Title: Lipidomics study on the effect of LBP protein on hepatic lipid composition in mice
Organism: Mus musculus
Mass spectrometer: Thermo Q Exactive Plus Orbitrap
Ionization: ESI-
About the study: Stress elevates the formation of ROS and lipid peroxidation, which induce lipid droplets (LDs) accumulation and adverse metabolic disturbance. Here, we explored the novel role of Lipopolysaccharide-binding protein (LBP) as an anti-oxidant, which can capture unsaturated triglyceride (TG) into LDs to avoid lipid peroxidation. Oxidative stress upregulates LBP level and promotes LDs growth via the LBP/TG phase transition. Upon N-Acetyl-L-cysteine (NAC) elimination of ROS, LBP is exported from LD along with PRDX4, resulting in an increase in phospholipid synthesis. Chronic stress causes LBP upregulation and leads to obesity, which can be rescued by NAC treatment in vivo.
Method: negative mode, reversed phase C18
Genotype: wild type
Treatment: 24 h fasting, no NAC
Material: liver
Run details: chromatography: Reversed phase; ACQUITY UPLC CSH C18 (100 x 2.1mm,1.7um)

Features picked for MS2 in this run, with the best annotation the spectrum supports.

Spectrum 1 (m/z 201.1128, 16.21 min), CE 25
97.028, 558
112.939, 381
139.075, 484
139.112, 2556 = C9H15O- (loss of CH2O3)
155.107, 323 = C9H15O2- (loss of CH2O2)
157.086, 1129 = C8H13O3- (loss of C2H4O)
158.892, 1373
159.893, 477
183.066, 527
183.102, 1732 = C10H15O3- (loss of H2O)
194.144, 275
201.113, 10000 = C10H17O4- precursor
Assignment: The ion is C10H17O4-. Class: Fatty Acyls. (p = 0.92)

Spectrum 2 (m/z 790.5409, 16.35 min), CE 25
79.070, 748
129.854, 742
144.908, 914
168.060, 892
205.160, 781 = C14H21O-
233.796, 759
283.270, 5039
301.237, 1622 = C17H33O4-
327.233, 10000 = C22H31O2-
398.702, 764
447.300, 811
480.311, 1628 = C30H42NO4-
505.440, 848
790.542, 4409 = C45H77NO8P- precursor
Assignment: Likely formula C45H78NO8P ([M-H]-, ion C45H77NO8P-). Class: Glycerophospholipids. (p = 0.95)

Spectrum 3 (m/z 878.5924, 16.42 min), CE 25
83.060, 3904
144.898, 4170
184.825, 4111
283.265, 4812 = C18H35O2-
283.981, 4880 = C6H7NO10P-
290.720, 4099
301.227, 5771
327.231, 9961 = C15H36O5P-
393.024, 3989
451.473, 4150
465.807, 3750
508.340, 4519 = C25H51NO7P-
526.137, 4282
700.565, 5269
742.618, 4119
818.572, 10000 = C47H81NO8P- (loss of C2H4O2)
832.652, 5815
Assignment: [M+HCOO]- of PC 18:0_22:6, C48H84NO8P (rule-based lipid annotation).

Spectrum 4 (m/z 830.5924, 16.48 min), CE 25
145.918, 750
160.079, 709
168.063, 815
169.831, 772
232.012, 863
279.233, 10000 = C18H31O2-
281.247, 944
283.265, 2456 = C18H35O2-
508.345, 926
512.224, 781
653.457, 685
770.570, 6191 = C43H81NO8P- (loss of C2H4O2)
Assignment: Fragments are those of a phosphatidylcholine. Mass fits PC 36:2, C44H84NO8P, as [M+HCOO]-.

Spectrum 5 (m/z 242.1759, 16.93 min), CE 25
83.001, 322 = C3HNO2-•
100.905, 291
146.960, 303
174.955, 858
181.159, 651 = C12H21O- (loss of CH3NO2)
225.149, 1580 = C13H21O3- (loss of NH3)
242.176, 10000 = C13H24NO3- precursor
Assignment: Likely formula C13H25NO3 ([M-H]-, ion C13H24NO3-). Class: Fatty Acyls. (p = 0.93).
Chance of each structure for C13H25NO3 [M-H]-: 13-amino-13-oxotridecanoic acid, NC(=O)CCCCCCCCCCCC(=O)O (in silico): 18%; none of these: 82%

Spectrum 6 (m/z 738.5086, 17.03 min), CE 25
188.896, 1241
243.994, 1151
255.233, 5039 = C16H31O2-
279.234, 2252 = C18H31O2-
301.218, 4102
303.233, 10000 = C20H31O2-
430.457, 1265
738.505, 3533 = C41H73NO8P- precursor
Assignment: Likely formula C41H74NO8P ([M-H]-, ion C41H73NO8P-). Class: Glycerophospholipids. (p = 0.95)

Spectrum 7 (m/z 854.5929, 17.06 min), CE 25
81.038, 1124
168.043, 1205 = C4H11NO4P-
205.217, 1061
283.264, 4272 = C18H35O2-
303.234, 10000
574.690, 1407
643.368, 1276
794.575, 6235
Assignment: Lipid PC 38:4 (C46H84NO8P, [M+HCOO]-); chains and positions are not fixed. (p = 0.95)

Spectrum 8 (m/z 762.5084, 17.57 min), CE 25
229.194, 778
255.233, 8135 = C16H31O2-
283.242, 4478 = C21H31-
327.232, 10000 = C22H31O2-
452.277, 1960 = C21H43NO7P-
740.922, 737
762.513, 3381 = C43H73NO8P- precursor
Assignment: Lipid PE 38:6 (C43H74NO8P, [M-H]-); chains and positions are not fixed. (p = 0.95)

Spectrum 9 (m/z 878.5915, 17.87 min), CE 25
76.037, 1238
168.064, 1917
178.183, 1416
283.265, 4966
301.217, 8726 = C20H29O2-
327.232, 10000 = C22H31O2-
508.339, 1892 = C29H48O7-•
573.423, 1588
640.688, 1617
723.901, 1941
818.568, 7607 = C47H81NO8P- (loss of C2H4O2)
Assignment: Lipid: PC 18:0_22:6 (C48H84NO8P, [M+HCOO]-).

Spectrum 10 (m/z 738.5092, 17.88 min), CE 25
255.233, 3677 = C16H31O2-
259.240, 1111
301.239, 1478 = C17H33O4-
303.233, 10000 = C20H31O2-
304.948, 922
360.307, 986
452.279, 1503 = C21H43NO7P-
738.513, 4255 = C41H73NO8P- precursor
Assignment: Likely formula C41H74NO8P ([M-H]-, ion C41H73NO8P-). Class: Glycerophospholipids. (p = 0.98)

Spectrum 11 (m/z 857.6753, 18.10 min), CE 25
78.958, 564
108.011, 255
168.043, 2286 = C4H11NO4P-
241.011, 257
283.261, 286
305.249, 330
306.251, 359
312.314, 275
529.811, 244
797.655, 10000 = C46H90N2O6P- (loss of C2H4O2)
Assignment: SM 42:2;O2, C47H93N2O6P, [M+HCOO]-; sphingomyelin by its class-specific fragments.

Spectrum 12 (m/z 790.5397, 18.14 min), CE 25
85.085, 915
91.093, 991
91.995, 947
99.112, 1085
144.899, 1149
229.197, 1193 = C17H25-
255.233, 1261 = C16H31O2-
283.265, 4456 = C18H35O2-
290.771, 1049
301.234, 3013
327.233, 10000 = C22H31O2-
331.067, 998
480.315, 1417
790.540, 6025 = C45H77NO8P- precursor
Assignment: Likely formula C45H78NO8P ([M-H]-, ion C45H77NO8P-). Class: Glycerophospholipids. (p = 0.95)

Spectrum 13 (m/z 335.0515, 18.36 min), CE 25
160.066, 1322
232.055, 1259
244.823, 3416
265.048, 8618 = C14H8F3O2- (loss of CHF3)
301.215, 2366
335.052, 10000 = C15H9F6O2- precursor
Assignment: [M-H]- of C15H10F6O2: Bisphenol AF, Oc1ccc(C(c2ccc(O)cc2)(C(F)(F)F)C(F)(F)F)cc1, or an isomer much like it. Class: Benzene and substituted derivatives. (p = 0.94).
Chance of each structure for C15H10F6O2 [M-H]-: Bisphenol AF, Oc1ccc(C(c2ccc(O)cc2)(C(F)(F)F)C(F)(F)F)cc1: 46%; none of these: 54%

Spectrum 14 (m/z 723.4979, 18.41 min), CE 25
110.948, 3027
152.994, 3875
162.004, 2700
197.240, 3308
221.892, 2854
279.233, 10000 = C18H31O2-
283.264, 8452 = C18H35O2-
301.229, 3096
303.233, 4609 = C20H31O2-
419.255, 4688 = C21H40O6P-
628.529, 3020
Assignment: Lipid: PA 18:0_20:4 (C41H73O8P, [M-H]-).

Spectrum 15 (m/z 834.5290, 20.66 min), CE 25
78.958, 1935
104.067, 1257
112.984, 2366
116.002, 1160
152.995, 3635 = C3H6O5P-
248.960, 1255
261.743, 1232
283.265, 10000 = C18H35O2-
303.234, 1575 = C20H31O2-
327.236, 1578
329.407, 1357
419.255, 5522 = C21H40O6P-
437.264, 2230
747.496, 4956 = C43H72O8P- (loss of C3H5NO2)
766.526, 1318
Assignment: Likely formula C46H78NO10P ([M-H]-, ion C46H77NO10P-). Class: Glycerophospholipids. (p = 0.97)

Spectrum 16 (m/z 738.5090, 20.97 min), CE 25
87.917, 696
110.940, 709
187.871, 721
255.233, 3523 = C16H31O2-
259.245, 1043
303.233, 10000 = C20H31O2-
452.278, 1519 = C21H43NO7P-
738.509, 2913 = C41H73NO8P- precursor
Assignment: Likely formula C41H74NO8P ([M-H]-, ion C41H73NO8P-). Class: Glycerophospholipids. (p = 0.99)

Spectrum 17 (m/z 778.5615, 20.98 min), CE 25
168.058, 895
255.234, 10000 = C16H31O2-
301.221, 3137
718.539, 4597 = C39H77NO8P- (loss of C2H4O2)
Assignment: The ion is C41H81NO10P-. Class: Glycerophospholipids. (p = 1.00)

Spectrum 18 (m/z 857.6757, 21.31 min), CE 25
91.902, 683
101.088, 754
168.043, 914 = C4H11NO4P-
205.224, 575
255.231, 719
301.236, 1814
303.236, 856
689.301, 601
797.655, 10000 = C46H90N2O6P- (loss of C2H4O2)
Assignment: [M+HCOO]- of SM 42:2;O2, C47H93N2O6P (rule-based lipid annotation).

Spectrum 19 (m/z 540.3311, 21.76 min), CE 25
110.946, 3018
250.972, 3071
255.234, 10000 = C16H31O2-
301.235, 7573
380.954, 3171
480.307, 8213
524.913, 3220
Assignment: lysophosphatidylcholine; LPC 16:0; C24H50NO7P; [M+HCOO]-.

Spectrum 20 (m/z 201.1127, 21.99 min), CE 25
83.066, 455
97.028, 842
99.924, 454
111.081, 486 = C7H11O- (loss of C3H6O3)
134.929, 434
139.076, 801 = C8H11O2- (loss of C2H6O2)
139.112, 2507 = C9H15O- (loss of CH2O3)
157.085, 1174
157.123, 677 = C9H17O2- (loss of CO2)
183.067, 490
183.102, 1982 = C10H15O3- (loss of H2O)
201.113, 10000 = C10H17O4- precursor
Assignment: The ion is C10H17O4-. Class: Fatty Acyls. (p = 0.92)

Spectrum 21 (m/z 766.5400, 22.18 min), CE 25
106.895, 977
216.213, 1031
229.768, 1281
263.944, 1174
283.263, 4749
303.233, 10000 = C20H31O2-
392.847, 1005
414.379, 1187
480.309, 1564 = C23H47NO7P-
766.538, 3303 = C43H77NO8P- precursor
Assignment: Likely formula C43H78NO8P ([M-H]-, ion C43H77NO8P-). Class: Glycerophospholipids. (p = 0.96)

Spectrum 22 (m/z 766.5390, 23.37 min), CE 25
85.027, 2102
171.127, 1710
237.818, 1672
283.264, 3430 = C18H35O2-
301.233, 1968
303.233, 10000 = C20H31O2-
679.769, 1805
766.539, 3708 = C43H77NO8P- precursor
Assignment: Likely formula C43H78NO8P ([M-H]-, ion C43H77NO8P-). Class: Glycerophospholipids. (p = 0.95)
